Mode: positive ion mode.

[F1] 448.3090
412.2848 100 C26H38NO3+ (loss of 2 H2O)
430.2937 42 C26H40NO4+ (loss of H2O)
413.2845 32
337.2524 28 C24H33O+ (loss of C2H9NO4)
431.2993 19
209.1340 15 C16H17+
183.1142 11
225.1603 11
319.2384 11 C24H31+ (loss of C2H11NO5)
227.1414 10 C16H19O+
243.1768 10 C17H23O+
157.1000 10 C12H13+
213.1605 10
320.2480 9
227.1740 9
187.1095 9
161.1324 8 C12H17+
338.2527 8
-> Ion formula C26H42NO5+; adduct and structure open. Likely class: Steroids and steroid derivatives. Possibly formed in the source. (p = 1.00). It comes off at 250 s.

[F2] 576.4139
576.4091 100 C30H58NO9+ (precursor)
559.3834 44 C30H55O9+ (loss of NH3)
560.3879 36
233.1922 19 C16H25O+
561.3849 17
277.2186 11 C18H29O2+
447.2621 11 C22H39O9+ (loss of C8H19N)
147.0773 11
165.0898 10 C10H13O2+
177.1185 9
131.0690 9 C6H11O3+
133.0848 7 C6H13O3+
321.2393 7
278.2196 7
149.0222 7 C8H5O3+
481.9662 7
149.0952 6 C10H13O+
448.2742 6
-> Ion formula C30H58NO9+; adduct and structure open. Likely class: Benzene and substituted derivatives. (p = 1.00). It comes off at 410 s.

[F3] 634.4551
634.4554 100 C33H64NO10+ (precursor)
247.2038 61 C17H27O+
617.4279 52 C33H61O10+ (loss of NH3)
133.0854 31 C6H13O3+
331.2236 29 C21H31O3+
121.0642 25 C8H9O+
209.1121 25
365.2014 25
618.4150 24 C32H60NO10+ (loss of CH4)
590.1718 23
177.1153 21
425.8021 21
263.8844 21
375.2779 20 C20H39O6+
344.8971 20
423.1960 20
618.1708 19
135.0806 18 C9H11O+
-> Ion formula C33H64NO10+; adduct and structure open. (p = 0.98). It comes off at 461 s.

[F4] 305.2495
305.2478 100 C20H33O2+ (precursor)
287.2397 21 C20H31O+ (loss of H2O)
269.2233 16 C20H29+ (loss of 2 H2O)
135.1156 16 C10H15+ (loss of C10H18O2)
131.0865 14 C10H11+ (loss of C10H22O2)
119.0849 13 C9H11+ (loss of C11H22O2)
121.1012 13 C9H13+ (loss of C11H20O2)
193.1216 12 C12H17O2+ (loss of C8H16)
163.1463 12 C12H19+ (loss of C8H14O2)
161.0902 11
133.0999 11 C10H13+ (loss of C10H20O2)
221.1537 10 C14H21O2+ (loss of C6H12)
167.1044 10
147.0846 9
147.1149 8
149.0954 8 C10H13O+ (loss of C10H20O)
93.0699 8 C7H9+
145.1001 8 C11H13+ (loss of C9H20O2)
-> Ion formula C20H33O2+; adduct and structure open. (p = 0.97). It comes off at 565 s.

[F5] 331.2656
331.2629 100 C22H35O2+ (precursor)
285.2206 25 C20H29O+ (loss of C2H6O)
135.1154 18 C10H15+ (loss of C12H20O2)
133.1006 17 C10H13+ (loss of C12H22O2)
147.1164 14 C11H15+ (loss of C11H20O2)
121.0994 13 C9H13+
161.1329 12 C12H17+ (loss of C10H18O2)
267.2127 10 C20H27+ (loss of C2H8O2)
175.1491 9 C13H19+ (loss of C9H16O2)
119.0844 9 C9H11+
131.0872 9 C10H11+
149.0950 8 C10H13O+ (loss of C12H22O)
163.1474 7 C12H19+ (loss of C10H16O2)
187.1479 7 C14H19+ (loss of C8H16O2)
183.1199 7
159.1165 6 C12H15+ (loss of C10H20O2)
105.0706 6 C8H9+
145.1019 6 C11H13+ (loss of C11H22O2)
-> Ion formula C22H35O2+; adduct and structure open. Likely class: Fatty Acyls. (p = 1.00). It comes off at 640 s.

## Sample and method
Sample origin: Cyanobacteria
Acquired on: maXis
Study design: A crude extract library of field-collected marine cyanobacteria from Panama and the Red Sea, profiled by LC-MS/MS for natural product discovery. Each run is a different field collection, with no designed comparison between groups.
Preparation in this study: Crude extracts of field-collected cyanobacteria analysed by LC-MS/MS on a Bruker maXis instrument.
Method: maXis LC-MS/MS
Material: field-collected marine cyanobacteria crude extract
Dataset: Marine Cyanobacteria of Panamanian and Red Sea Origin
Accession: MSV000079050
